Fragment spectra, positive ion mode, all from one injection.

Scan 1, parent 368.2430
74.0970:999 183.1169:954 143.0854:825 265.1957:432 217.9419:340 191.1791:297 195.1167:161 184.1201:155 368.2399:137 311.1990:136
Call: Ion formula C20H34NO5+; adduct and structure open. Elutes at 326 s.
Annotated peaks: 368.2399 C20H34NO5+ (precursor); 195.1167 C15H15+; 191.1791 C14H23+; 183.1169 C14H15+; 143.0854 C11H11+

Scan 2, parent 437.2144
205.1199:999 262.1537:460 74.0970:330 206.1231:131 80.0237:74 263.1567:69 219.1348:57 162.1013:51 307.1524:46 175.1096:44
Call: Unassigned. Elutes at 328 s.

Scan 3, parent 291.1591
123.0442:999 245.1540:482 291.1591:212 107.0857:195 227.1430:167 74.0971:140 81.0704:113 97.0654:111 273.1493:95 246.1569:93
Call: Ion C17H23O4+, likely [M+H]+ of C17H22O4; structure open. Elutes at 325 s.
Annotated peaks: 291.1591 C17H23O4+ (precursor); 273.1493 C17H21O3+; 245.1540 C16H21O2+; 227.1430 C16H19O+; 123.0442 C7H7O2+; 107.0857 C8H11+; 97.0654 C6H9O+; 81.0704 C6H9+
Structure candidates for C17H22O4 [M+H]+, most likely first: CC1(C(=O)O)CCCC2(C)C3CCC(=O)C=C3C(=O)CC12 0.11; other 0.89

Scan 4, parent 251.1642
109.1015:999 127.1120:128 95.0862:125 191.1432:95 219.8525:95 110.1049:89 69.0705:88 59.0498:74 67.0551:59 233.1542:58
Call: Ion C15H23O3+, likely [M+H]+ of C15H22O3; structure open. Elutes at 317 s.
Annotated peaks: 233.1542 C15H21O2+; 191.1432 C13H19O+; 127.1120 C8H15O+; 109.1015 C8H13+; 95.0862 C7H11+; 69.0705 C5H9+; 67.0551 C5H7+; 59.0498 C3H7O+

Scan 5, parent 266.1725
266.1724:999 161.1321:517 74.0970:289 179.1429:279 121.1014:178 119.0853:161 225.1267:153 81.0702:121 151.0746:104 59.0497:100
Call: Ion formula C13H25NNaO3+; adduct and structure open. This ion alone may not settle the call. Elutes at 329 s.
Annotated peaks: 266.1724 C13H25NNaO3+ (precursor); 179.1429 C12H19O+; 161.1321 C12H17+; 119.0853 C9H11+; 81.0702 C6H9+; 74.0970 C4H12N+; 59.0497 C3H7O+

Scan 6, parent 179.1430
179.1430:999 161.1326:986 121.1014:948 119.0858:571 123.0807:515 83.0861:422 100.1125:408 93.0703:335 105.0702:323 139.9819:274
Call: Ion formula C12H19O+; adduct and structure open. Elutes at 346 s.
Annotated peaks: 179.1430 C12H19O+ (precursor); 161.1326 C12H17+; 123.0807 C8H11O+; 119.0858 C9H11+; 105.0702 C8H9+; 93.0703 C7H9+; 83.0861 C6H11+

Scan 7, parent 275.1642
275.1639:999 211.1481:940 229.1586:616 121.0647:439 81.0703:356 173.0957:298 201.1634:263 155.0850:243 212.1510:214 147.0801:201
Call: Ion C17H23O3+, likely [M+H]+ of C17H22O3; structure open. Elutes at 319 s.
Annotated peaks: 275.1639 C17H23O3+ (precursor); 229.1586 C16H21O+; 211.1481 C16H19+; 201.1634 C15H21+; 173.0957 C12H13O+; 155.0850 C12H11+; 147.0801 C10H11O+; 121.0647 C8H9O+; 81.0703 C6H9+

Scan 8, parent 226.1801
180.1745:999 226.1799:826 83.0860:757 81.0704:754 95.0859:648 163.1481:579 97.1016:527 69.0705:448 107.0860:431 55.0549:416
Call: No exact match. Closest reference: FA 13:1;O2 ([M+H-H2O]+ 227.1642), shifted by -0.9840 (+HN -O). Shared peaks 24, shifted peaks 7. That gives C13H24NO2+. Reads as O replaced by NH (such as acid to amide). The link is tentative. Elutes at 328 s.
Annotated peaks: 226.1799 C13H24NO2+ (precursor); 180.1745 C12H22N+; 163.1481 C12H19+; 107.0860 C8H11+; 97.1016 C7H13+; 95.0859 C7H11+; 83.0860 C6H11+; 81.0704 C6H9+; 69.0705 C5H9+; 55.0549 C4H7+

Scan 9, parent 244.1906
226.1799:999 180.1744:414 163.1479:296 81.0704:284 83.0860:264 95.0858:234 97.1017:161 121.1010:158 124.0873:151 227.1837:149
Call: Ion C13H26NO3+, likely [M+H]+ of C13H25NO3; structure open. Elutes at 328 s.
Annotated peaks: 226.1799 C13H24NO2+; 180.1744 C12H22N+; 163.1479 C12H19+; 97.1017 C7H13+; 95.0858 C7H11+; 83.0860 C6H11+; 81.0704 C6H9+
Structure candidates for C13H25NO3 [M+H]+, most likely first: 13-amino-13-oxotridecanoic acid, NC(=O)CCCCCCCCCCCC(=O)O (in silico) 0.21; other 0.79

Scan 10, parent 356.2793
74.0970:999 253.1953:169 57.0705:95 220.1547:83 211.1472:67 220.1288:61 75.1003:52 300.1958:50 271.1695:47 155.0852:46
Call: Ion formula C20H38NO4+; adduct and structure open. Elutes at 331 s.
Annotated peaks: 253.1953 C19H25+; 220.1547 C10H22NO4+; 155.0852 C12H11+; 74.0970 C4H12N+; 57.0705 C4H9+

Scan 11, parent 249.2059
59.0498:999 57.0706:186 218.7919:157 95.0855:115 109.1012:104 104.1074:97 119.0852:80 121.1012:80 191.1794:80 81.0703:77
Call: Ion C13H29O4+, likely [M+H]+ of C13H28O4; structure open. Elutes at 331 s.
Annotated peaks: 119.0852 C9H11+; 109.1012 C8H13+; 95.0855 C7H11+; 81.0703 C6H9+; 59.0498 C3H7O+; 57.0706 C4H9+

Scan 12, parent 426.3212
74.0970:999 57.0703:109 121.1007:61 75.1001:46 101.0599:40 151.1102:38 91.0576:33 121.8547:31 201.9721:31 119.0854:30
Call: Ion formula C24H44NO5+; adduct and structure open. Elutes at 343 s.
Annotated peaks: 101.0599 C5H9O2+; 57.0703 C4H9+

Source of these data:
Source given for the study: environmental samples
MS platform: Q Exactive HF
Study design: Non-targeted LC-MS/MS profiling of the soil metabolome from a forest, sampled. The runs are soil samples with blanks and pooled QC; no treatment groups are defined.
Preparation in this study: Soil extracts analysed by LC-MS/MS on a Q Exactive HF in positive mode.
Material: forest soil
Method: positive mode LC-MS/MS, Q Exactive HF
Setting: forest
Project: Tuebingen Forest Soil Meta-Metabolome
Tags: Soil, Meta-Metabolome
Accession: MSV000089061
